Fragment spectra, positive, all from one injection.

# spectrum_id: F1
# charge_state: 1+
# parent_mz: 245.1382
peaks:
55.0545;141 C4H7+
57.0337;139 C3H5O+
67.0543;123 C5H7+
79.0542;69 C6H7+
81.0698;110 C6H9+
83.0854;220 C6H11+
97.1011;701 C7H13+
107.0854;181 C8H11+
125.0960;999 C8H13O+
135.0805;97 C9H11O+
141.0909;77
143.1065;77
153.0909;71 C9H13O2+ (C3H8O3 lost)
171.1013;137 C9H15O3+ (C3H6O2 lost)
189.1120;918 C9H17O4+ (C3H4O lost)
227.1271;226
228.1593;132
245.1375;977 C12H21O5+ precursor
ID: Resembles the [M+H]+ spectrum of Diethyl 2-methyl-3-oxosuccinate (CCOC(=O)C(=O)C(C)C(=O)OCC, m/z 203.0914); the precursor differs by +C3H6. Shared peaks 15, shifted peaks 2. Likely C12H20O5, observed as [M+H]+. Treat the relationship as a lead only. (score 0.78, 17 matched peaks). Elutes at 197 s.

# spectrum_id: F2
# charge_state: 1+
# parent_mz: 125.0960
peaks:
55.0181;88 C3H3O+ (C5H10 lost)
55.0546;335 C4H7+ (C4H6O lost)
67.0543;108 C5H7+ (C3H6O lost)
69.0336;145 C4H5O+ (C4H8 lost)
69.0699;121 C5H9+ (C3H4O lost)
79.0542;290 C6H7+ (C2H6O lost)
80.0496;103
81.0699;306 C6H9+ (C2H4O lost)
83.0491;342 C5H7O+ (C3H6 lost)
84.0443;78
84.9596;172
97.0285;155
97.0648;233 C6H9O+ (C2H4 lost)
97.1012;189 C7H13+ (CO lost)
98.0601;63
107.0855;403 C8H11+ (H2O lost)
108.0445;89
125.0963;999 C8H13O+ precursor
ID: The ion is C8H13O+. Elutes at 250 s.

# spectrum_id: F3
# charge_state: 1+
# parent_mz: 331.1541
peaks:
101.0597;197 C5H9O2+
111.0439;198 C6H7O2+
129.0545;152 C6H9O3+
137.0596;619 C8H9O2+
149.0596;210 C9H9O2+
151.0390;148 C8H7O3+
151.0752;999 C9H11O2+
163.0751;238 C10H11O2+
181.0497;101 C9H9O4+
189.0909;338 C12H13O2+
195.0803;111 C14H11O+
227.1064;283 C15H15O2+
253.0817;129
253.1179;159
255.1013;301 C16H15O3+ (C3H8O2 lost)
285.1117;212 C17H17O4+ (C2H6O lost)
287.1217;409
313.1357;131
ID: C19H23O5+; most likely C19H22O5 as [M+H]+. No structure assigned. Elutes at 190 s.

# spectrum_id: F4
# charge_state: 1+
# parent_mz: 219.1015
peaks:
129.0698;48 C10H9+ (C3H6O3 lost)
131.0855;112 C10H11+ (C3H4O3 lost)
141.0698;59 C11H9+ (C2H6O3 lost)
157.0647;90 C11H9O+ (C2H6O2 lost)
158.0724;24
159.0804;171 C11H11O+ (C2H4O2 lost)
161.0960;16
169.0646;71 C12H9O+ (CH6O2 lost)
170.0722;25
174.0675;194 C11H10O2+•
175.0751;65 C11H11O2+ (C2H4O lost)
186.0675;52
189.0909;677 C12H13O2+ (CH2O lost)
190.0944;51
191.1067;65 C12H15O2+ (CO lost)
201.0910;255 C13H13O2+ (H2O lost)
202.0943;22
219.1014;999 C13H15O3+ precursor
ID: The ion is C13H15O3+. Elutes at 187 s.

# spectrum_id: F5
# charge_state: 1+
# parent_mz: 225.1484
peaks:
71.0491;225 C4H7O+
81.0698;139 C6H9+
93.0699;139 C7H9+
95.0492;161 C6H7O+
95.0855;143 C7H11+
99.0441;999 C5H7O2+
107.0855;201 C8H11+
109.0648;175 C7H9O+
111.0804;182 C7H11O+
123.0803;179 C8H11O+
135.0803;218 C9H11O+ (C4H10O2 lost)
137.0961;151 C9H13O+ (C4H8O2 lost)
147.1168;190 C11H15+ (C2H6O3 lost)
149.0960;542 C10H13O+ (C3H8O2 lost)
165.1273;139 C11H17O+ (C2H4O2 lost)
189.1272;225 C13H17O+ (2 H2O lost)
207.1379;670 C13H19O2+ (H2O lost)
225.1475;345 C13H21O3+ precursor
ID: The ion is C13H21O3+. Elutes at 224 s.

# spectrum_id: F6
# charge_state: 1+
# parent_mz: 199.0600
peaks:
74.0964;41
95.0491;229 C6H7O+
106.9918;65
123.0440;220 C7H7O2+ (C2H4O3 lost)
125.0024;235
128.9506;119
135.9453;39
140.0467;999 C7H8O3+•
146.9612;135
155.0701;346 C8H11O3+ (CO2 lost)
158.0027;125
158.9613;63
176.0132;118
176.9709;40
180.1380;40
181.0496;67 C9H9O4+ (H2O lost)
181.0855;46
199.0595;50 C9H11O5+ precursor
ID: C9H11O5+; most likely C9H10O5 as [M+H]+. No structure assigned. Elutes at 218 s.
Structure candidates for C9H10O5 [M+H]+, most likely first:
- Syringic acid, COc1cc(C(=O)O)cc(OC)c1O, p=0.30
- 3-Hydroxy-4,5-dimethoxybenzoic acid, COc1cc(C(=O)O)cc(O)c1OC, p=0.24
- something else, p=0.46

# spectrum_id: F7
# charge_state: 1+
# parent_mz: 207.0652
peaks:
84.9596;67
91.0541;42 C7H7+
119.0490;138 C8H7O+ (C3H4O3 lost)
121.0646;33 C8H9O+ (C3H2O3 lost)
123.0440;25 C7H7O2+ (C4H4O2 lost)
123.0803;25 C8H11O+ (C3O3 lost)
136.0517;45 C8H8O2+•
143.9966;42
147.0439;185 C9H7O2+ (C2H4O2 lost)
149.0595;33 C9H9O2+ (C2H2O2 lost)
149.0959;54
151.0752;108 C9H11O2+ (C2O2 lost)
164.0465;171 C9H8O3+•
174.0310;25
177.0543;30 C10H9O3+ (CH2O lost)
179.0701;255 C10H11O3+ (CO lost)
192.0414;87 C10H8O4+•
207.0649;999 C11H11O4+ precursor
ID: The ion is C11H11O4+. Elutes at 258 s.

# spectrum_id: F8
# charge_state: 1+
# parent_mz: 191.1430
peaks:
105.0698;51 C8H9+ (C5H10O lost)
107.0855;116 C8H11+ (C5H8O lost)
109.1011;59 C8H13+ (C5H6O lost)
116.9660;69
121.1011;83 C9H13+ (C4H6O lost)
131.0855;85 C10H11+ (C3H8O lost)
133.1011;999 C10H13+ (C3H6O lost)
134.1045;65
135.0804;62 C9H11O+ (C4H8 lost)
137.0960;161 C9H13O+ (C4H6 lost)
139.9820;136
145.1010;82 C11H13+ (C2H6O lost)
149.1324;140 C11H17+ (C2H2O lost)
163.0752;71
167.9769;286
168.0245;63
173.1323;147 C13H17+ (H2O lost)
191.1428;278 C13H19O+ precursor
ID: The ion is C13H19O+. Elutes at 240 s.

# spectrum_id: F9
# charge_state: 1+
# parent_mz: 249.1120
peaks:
129.0697;44 C10H9+
131.0854;85 C10H11+
143.0853;29 C11H11+
157.0646;35 C11H9O+ (C3H8O3 lost)
159.0803;159 C11H11O+ (C3H6O3 lost)
161.0959;61 C11H13O+ (C3H4O3 lost)
163.1115;29 C11H15O+ (C3H2O3 lost)
171.0800;36 C12H11O+ (C2H6O3 lost)
187.0752;160 C12H11O2+ (C2H6O2 lost)
189.0909;87 C12H13O2+ (C2H4O2 lost)
191.1064;37 C12H15O2+ (C2H2O2 lost)
199.0754;24 C13H11O2+ (CH6O2 lost)
204.0779;73 C12H12O3+•
216.0781;27 C13H12O3+•
221.1170;27 C13H17O3+ (CO lost)
231.1015;67 C14H15O3+ (H2O lost)
231.1374;36
249.1118;999 C14H17O4+ precursor
ID: The ion is C14H17O4+. Elutes at 220 s.

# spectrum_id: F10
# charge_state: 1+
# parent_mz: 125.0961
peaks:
55.0182;106 C3H3O+ (C5H10 lost)
55.0545;503 C4H7+ (C4H6O lost)
67.0543;113 C5H7+ (C3H6O lost)
69.0335;143 C4H5O+ (C4H8 lost)
69.0699;153 C5H9+ (C3H4O lost)
79.0542;250 C6H7+ (C2H6O lost)
80.0494;70
81.0699;308 C6H9+ (C2H4O lost)
83.0491;160 C5H7O+ (C3H6 lost)
83.0855;70 C6H11+ (C2H2O lost)
84.9596;169
97.0285;90
97.0647;136 C6H9O+ (C2H4 lost)
97.1011;302 C7H13+ (CO lost)
102.9702;50
107.0854;292 C8H11+ (H2O lost)
108.0442;58
125.0961;999 C8H13O+ precursor
ID: The ion is C8H13O+. May be an in-source fragment. Elutes at 178 s.

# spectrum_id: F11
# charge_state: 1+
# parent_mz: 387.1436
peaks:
105.0698;106 C8H9+
121.0648;100 C8H9O+
133.0648;297 C9H9O+
137.0596;234 C8H9O2+
147.0439;182 C9H7O2+
149.0596;546 C9H9O2+
161.0596;378 C10H9O2+
163.0389;106 C9H7O3+
167.0701;257 C9H11O3+
177.0545;999 C10H9O3+
179.0703;166 C10H11O3+
191.0701;174 C11H11O3+
192.0778;241 C11H12O3+•
193.0493;108 C10H9O4+
207.0650;246 C11H11O4+
215.0702;113 C13H11O3+
337.1065;110 C20H17O5+ (CH6O2 lost)
387.1381;147
ID: The ion is C21H23O7+. Elutes at 232 s.

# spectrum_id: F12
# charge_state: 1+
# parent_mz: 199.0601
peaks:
91.0541;60 C7H7+
95.0491;231 C6H7O+
106.9918;90
123.0440;213 C7H7O2+ (C2H4O3 lost)
125.0025;305
128.9507;140
135.0804;62
140.0467;999 C7H8O3+•
146.9612;172
153.0909;52
155.0701;308 C8H11O3+ (CO2 lost)
158.0028;164
158.9612;75
176.0133;151
176.9710;55
181.0499;61 C9H9O4+ (H2O lost)
181.0858;72
199.0594;59 C9H11O5+ precursor
ID: C9H11O5+; most likely C9H10O5 as [M+H]+. No structure assigned. Class: Benzene and substituted derivatives. Elutes at 182 s.
Structure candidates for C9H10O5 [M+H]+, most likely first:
- Syringic acid, COc1cc(C(=O)O)cc(OC)c1O, p=0.30
- 3-Hydroxy-4,5-dimethoxybenzoic acid, COc1cc(C(=O)O)cc(O)c1OC, p=0.24
- something else, p=0.46

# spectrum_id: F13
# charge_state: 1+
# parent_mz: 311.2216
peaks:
71.0491;538 C4H7O+
99.0440;496 C5H7O2+
99.0804;387 C6H11O+
107.0854;768 C8H11+
123.0439;666 C7H7O2+
123.0803;612 C8H11O+
125.0960;999 C8H13O+
127.0752;373 C7H11O2+
127.1115;592 C8H15O+
155.1065;617 C9H15O2+
156.0111;398
156.0766;369
165.1272;473 C11H17O+
175.1480;465 C13H19+
189.1274;376
193.1586;558 C13H21O+
275.1999;635 C18H27O2+ (2 H2O lost)
293.2107;654 C18H29O3+ (H2O lost)
ID: The ion is C18H31O4+. Elutes at 242 s.

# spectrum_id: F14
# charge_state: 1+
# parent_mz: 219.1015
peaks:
129.0698;46 C10H9+ (C3H6O3 lost)
131.0855;118 C10H11+ (C3H4O3 lost)
141.0698;61 C11H9+ (C2H6O3 lost)
157.0647;82 C11H9O+ (C2H6O2 lost)
158.0728;25
159.0804;180 C11H11O+ (C2H4O2 lost)
161.0961;29 C11H13O+ (C2H2O2 lost)
169.0646;63 C12H9O+ (CH6O2 lost)
170.0726;29
174.0675;188 C11H10O2+•
175.0751;68 C11H11O2+ (C2H4O lost)
179.0700;24
186.0674;47
189.0910;649 C12H13O2+ (CH2O lost)
190.0944;53
191.1066;67 C12H15O2+ (CO lost)
201.0910;262 C13H13O2+ (H2O lost)
219.1014;999 C13H15O3+ precursor
ID: The ion is C13H15O3+. Elutes at 198 s.

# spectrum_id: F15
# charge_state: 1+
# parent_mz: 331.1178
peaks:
101.0597;155 C5H9O2+
111.0439;166 C6H7O2+
129.0546;128 C6H9O3+
137.0596;352 C8H9O2+
149.0595;155 C9H9O2+
151.0752;436 C9H11O2+
161.0595;96 C10H9O2+
163.0751;106 C10H11O2+
189.0908;162 C12H13O2+
211.0750;98 C14H11O2+
225.0905;122 C15H13O2+
227.1061;121 C15H15O2+
253.0848;200 C16H13O3+ (C2H6O3 lost)
253.1211;71 C17H17O2+ (CH2O4 lost)
255.1002;123
285.1116;175 C17H17O4+ (CH2O2 lost)
287.1273;173 C17H19O4+ (CO2 lost)
331.1158;999 C18H19O6+ precursor
ID: The ion is C18H19O6+. Elutes at 235 s.

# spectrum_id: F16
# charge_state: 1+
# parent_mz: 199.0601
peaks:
91.0541;18
95.0490;191 C6H7O+
106.9918;15
123.0439;203 C7H7O2+ (C2H4O3 lost)
125.0024;45
128.9506;21
140.0466;999 C7H8O3+•
141.0499;33
146.9611;21
155.0700;343 C8H11O3+ (CO2 lost)
156.0735;14
158.0026;24
158.9613;12
167.0336;28 C8H7O4+ (CH4O lost)
173.0806;17
176.0132;19
181.0493;63 C9H9O4+ (H2O lost)
199.0598;45 C9H11O5+ precursor
ID: [M+H]+ of Syringic acid (C9H10O5); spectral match. COc1cc(C(=O)O)cc(OC)c1O. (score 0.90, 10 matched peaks). Elutes at 193 s.

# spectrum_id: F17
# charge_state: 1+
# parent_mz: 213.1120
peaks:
55.0545;43 C4H7+
67.0543;25 C5H7+
69.0699;36 C5H9+
79.0542;25 C6H7+
83.0854;287 C6H11+
93.0698;60 C7H9+
95.0855;61 C7H11+
111.0804;194 C7H11O+
121.0647;39 C8H9O+ (C3H8O3 lost)
129.0909;37 C7H13O2+ (C4H4O2 lost)
139.0752;45 C8H11O2+ (C3H6O2 lost)
150.0630;21
153.0908;29 C9H13O2+ (C2H4O2 lost)
157.0858;127 C8H13O3+ (C3H4O lost)
167.0701;20 C9H11O3+ (C2H6O lost)
175.0964;239 C8H15O4+ (C3H2 lost)
195.1014;23 C11H15O3+ (H2O lost)
213.1118;999 C11H17O4+ precursor
ID: The ion is C11H17O4+. Elutes at 230 s.

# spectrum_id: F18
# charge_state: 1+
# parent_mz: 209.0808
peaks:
55.0181;127 C3H3O+
75.0441;68 C3H7O2+
91.0541;120 C7H7+
93.0335;254 C6H5O+
93.0698;142 C7H9+
95.0491;83 C6H7O+
97.0648;67 C6H9O+
103.0542;81 C8H7+
106.0413;370 C7H6O+•
121.0647;585 C8H9O+ (C3H4O3 lost)
123.0804;89 C8H11O+ (C3H2O3 lost)
125.0597;261 C7H9O2+ (C4H4O2 lost)
149.0596;999 C9H9O2+ (C2H4O2 lost)
153.0909;234 C9H13O2+ (C2O2 lost)
177.0545;535 C10H9O3+ (CH4O lost)
181.0858;264 C10H13O3+ (CO lost)
191.0702;99 C11H11O3+ (H2O lost)
209.0811;290 C11H13O4+ precursor
ID: The ion is C11H13O4+. Elutes at 255 s.

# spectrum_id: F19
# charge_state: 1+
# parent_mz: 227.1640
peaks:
55.0545;116 C4H7+
67.0543;157 C5H7+
71.0491;190 C4H7O+
93.0698;117 C7H9+
97.1011;383 C7H13+
99.0440;165 C5H7O2+
107.0854;225 C8H11+
109.1011;576 C8H13+
123.0803;284 C8H11O+
125.0960;999 C8H13O+
127.1116;290 C8H15O+
133.1011;139 C10H13+ (C3H10O3 lost)
135.0803;122
149.1324;112 C11H17+ (C2H6O3 lost)
151.1116;373 C10H15O+ (C3H8O2 lost)
189.1120;356
191.1429;187 C13H19O+ (2 H2O lost)
209.1534;479 C13H21O2+ (H2O lost)
ID: C13H23O3+; most likely C13H22O3 as [M+H]+. No structure assigned. Elutes at 200 s.

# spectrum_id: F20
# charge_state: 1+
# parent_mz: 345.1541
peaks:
55.0545;120 C4H7+
69.0699;363 C5H9+
83.0490;154 C5H7O+
97.0647;209 C6H9O+
101.0596;506 C5H9O2+
111.0439;503 C6H7O2+
125.0595;142 C7H9O2+
129.0544;420 C6H9O3+
137.0596;141 C8H9O2+
143.0701;999 C7H11O3+
147.0650;214 C6H11O4+
161.0806;326 C7H13O4+
163.0751;105 C10H11O2+
177.0908;171 C11H13O2+
185.0807;135 C9H13O4+
199.0963;184 C10H15O4+
217.1065;117 C10H17O5+
345.1548;668 C16H25O8+ precursor
ID: Best ion formula, uncertain: C16H25O8+. Elutes at 212 s.

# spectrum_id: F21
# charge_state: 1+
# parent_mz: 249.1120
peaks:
129.0697;43 C10H9+
131.0854;68 C10H11+
143.0853;18 C11H11+
145.0647;16 C10H9O+
157.0646;36 C11H9O+ (C3H8O3 lost)
159.0802;166 C11H11O+ (C3H6O3 lost)
161.0958;49 C11H13O+ (C3H4O3 lost)
171.0800;37 C12H11O+ (C2H6O3 lost)
173.0594;19 C11H9O2+ (C3H8O2 lost)
187.0751;151 C12H11O2+ (C2H6O2 lost)
189.0908;79 C12H13O2+ (C2H4O2 lost)
199.0750;22 C13H11O2+ (CH6O2 lost)
204.0779;75 C12H12O3+•
216.0777;22 C13H12O3+•
219.1011;17 C13H15O3+ (CH2O lost)
221.1169;29 C13H17O3+ (CO lost)
231.1013;62 C14H15O3+ (H2O lost)
249.1117;999 C14H17O4+ precursor
ID: The ion is C14H17O4+. Elutes at 192 s.

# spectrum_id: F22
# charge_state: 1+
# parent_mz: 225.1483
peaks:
71.0491;167 C4H7O+
99.0440;242 C5H7O2+
107.0855;54 C8H11+
119.0854;82 C9H11+
127.0752;53 C7H11O2+ (C6H10O lost)
137.0960;290 C9H13O+ (C4H8O2 lost)
147.1166;57 C11H15+ (C2H6O3 lost)
149.0959;152 C10H13O+ (C3H8O2 lost)
161.0959;67 C11H13O+ (C2H8O2 lost)
165.1272;70 C11H17O+ (C2H4O2 lost)
167.1064;76 C10H15O2+ (C3H6O lost)
179.1064;62 C11H15O2+ (C2H6O lost)
189.0909;65
189.1272;123 C13H17O+ (2 H2O lost)
207.1011;75
207.1377;999 C13H19O2+ (H2O lost)
208.1416;59
225.1477;121 C13H21O3+ precursor
ID: C13H21O3+; most likely C13H20O3 as [M+H]+. No structure assigned. Elutes at 205 s.

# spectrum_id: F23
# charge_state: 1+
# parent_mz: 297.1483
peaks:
81.0699;71 C6H9+
107.0491;148 C7H7O+
131.0491;221 C9H7O+
132.0572;95
133.0648;93 C9H9O+
161.0960;92 C11H13O+
199.0753;135 C13H11O2+ (C6H10O lost)
211.0753;748 C14H11O2+ (C5H10O lost)
212.0787;96
223.0756;145 C15H11O2+ (C4H10O lost)
223.1110;72 C16H15O+ (C3H6O2 lost)
225.0908;311 C15H13O2+ (C4H8O lost)
237.0908;541 C16H13O2+ (C3H8O lost)
238.0949;107
241.0858;138 C15H13O3+ (C4H8 lost)
261.1276;159 C19H17O+ (2 H2O lost)
279.1377;999 C19H19O2+ (H2O lost)
280.1405;97
ID: The ion is C19H21O3+. Elutes at 187 s.

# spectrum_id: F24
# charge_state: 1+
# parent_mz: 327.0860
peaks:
89.0596;133
99.0440;41 C5H7O2+
123.0440;130 C7H7O2+
133.0856;60
137.0596;40 C8H9O2+
147.0439;151 C9H7O2+
163.0388;200 C9H7O3+
165.0546;65 C9H9O3+
175.0389;999 C10H7O3+
176.0423;77
177.0546;60 C10H9O3+
189.0545;60 C11H9O3+
205.0495;167 C11H9O4+
211.0755;58 C14H11O2+
217.0498;53 C12H9O4+
308.1334;65
309.0771;46
327.0861;705 C18H15O6+ precursor
ID: The ion is C18H15O6+. Elutes at 181 s.

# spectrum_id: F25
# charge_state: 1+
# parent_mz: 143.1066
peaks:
55.0545;637 C4H7+ (C4H8O2 lost)
69.0336;165 C4H5O+ (C4H10O lost)
71.0491;850 C4H7O+ (C4H8O lost)
79.0542;213 C6H7+ (C2H8O2 lost)
81.0699;299 C6H9+ (C2H6O2 lost)
83.0491;667 C5H7O+ (C3H8O lost)
83.0854;383 C6H11+ (C2H4O2 lost)
85.0647;421 C5H9O+ (C3H6O lost)
97.0647;999 C6H9O+ (C2H6O lost)
97.1011;677 C7H13+ (CH2O2 lost)
98.0600;402
101.0596;128 C5H9O2+ (C3H6 lost)
107.0855;515 C8H11+ (2 H2O lost)
120.0235;669
125.0232;463
125.0597;348
125.0959;632 C8H13O+ (H2O lost)
143.1064;227 C8H15O2+ precursor
ID: The ion is C8H15O2+. Elutes at 249 s.

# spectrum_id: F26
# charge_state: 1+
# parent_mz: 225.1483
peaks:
71.0491;234 C4H7O+
99.0440;559 C5H7O2+
107.0854;215 C8H11+
109.0647;229 C7H9O+
111.0804;262 C7H11O+
119.0854;243 C9H11+
121.1010;219 C9H13+
123.0803;290 C8H11O+
125.0959;353 C8H13O+
137.0960;355 C9H13O+ (C4H8O2 lost)
149.0959;476 C10H13O+ (C3H8O2 lost)
161.0959;255 C11H13O+ (C2H8O2 lost)
165.0909;212 C10H13O2+ (C3H8O lost)
179.1065;211 C11H15O2+ (C2H6O lost)
189.1272;252 C13H17O+ (2 H2O lost)
207.1014;280
207.1376;999 C13H19O2+ (H2O lost)
225.1468;310 C13H21O3+ precursor
ID: The ion is C13H21O3+. Elutes at 189 s.

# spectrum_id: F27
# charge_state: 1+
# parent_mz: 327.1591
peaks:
103.0541;37
121.0647;68 C8H9O+
131.0491;143 C9H7O+
133.0647;422 C9H9O+
135.0803;73 C9H11O+
137.0596;999 C8H9O2+
138.0630;46
145.0647;74 C10H9O+
151.0752;162 C9H11O2+
163.0751;797 C10H11O2+
164.0785;46
175.0752;40 C11H11O2+
189.0908;31
203.1064;28
235.1115;28
263.1064;60 C18H15O2+ (C2H8O2 lost)
295.1325;164 C19H19O3+ (CH4O lost)
327.1587;156 C20H23O4+ precursor
ID: The ion is C20H23O4+. Elutes at 199 s.

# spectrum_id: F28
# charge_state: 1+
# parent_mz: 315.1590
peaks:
99.0440;10
105.0334;30
105.0698;17 C8H9+
107.0490;999 C7H7O+
108.0523;42
121.0647;32 C8H9O+
133.0647;626 C9H9O+
134.0680;32
149.0596;217
150.0629;13
177.0909;41
191.1065;55
283.0955;17
297.1485;10
ID: Formula C19H22O4, ion [M+H]+. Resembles Platyphyllonol (O=C(CCc1ccc(O)cc1)CC(O)CCc1ccc(O)cc1) but not peak for peak; possibly an isomer. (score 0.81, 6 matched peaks). Elutes at 217 s.

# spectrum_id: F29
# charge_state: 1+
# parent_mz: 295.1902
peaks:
69.0335;62 C4H5O+
71.0491;99 C4H7O+
93.0698;59 C7H9+
95.0855;112 C7H11+
107.0854;69 C8H11+
121.1011;93 C9H13+
123.0803;61 C8H11O+
125.0596;218 C7H9O2+
127.1116;208 C8H15O+
155.1064;114 C9H15O2+
163.1115;111 C11H15O+
181.1222;94 C11H17O2+
191.1065;150 C12H15O2+
209.1170;999 C12H17O3+ (C5H10O lost)
210.1206;58
259.1691;61 C17H23O2+ (2 H2O lost)
277.1796;119 C17H25O3+ (H2O lost)
295.1895;163 C17H27O4+ precursor
ID: The ion is C17H27O4+. Elutes at 251 s.

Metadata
Source given for the study: built environment
Acquired on: Q Exactive
Material: plastic surface swab
Extract: 50% ethanol
Setting: research building
Method: C18 positive ESI Q Exactive Plus
Surface location: elevator_floorButton
Title: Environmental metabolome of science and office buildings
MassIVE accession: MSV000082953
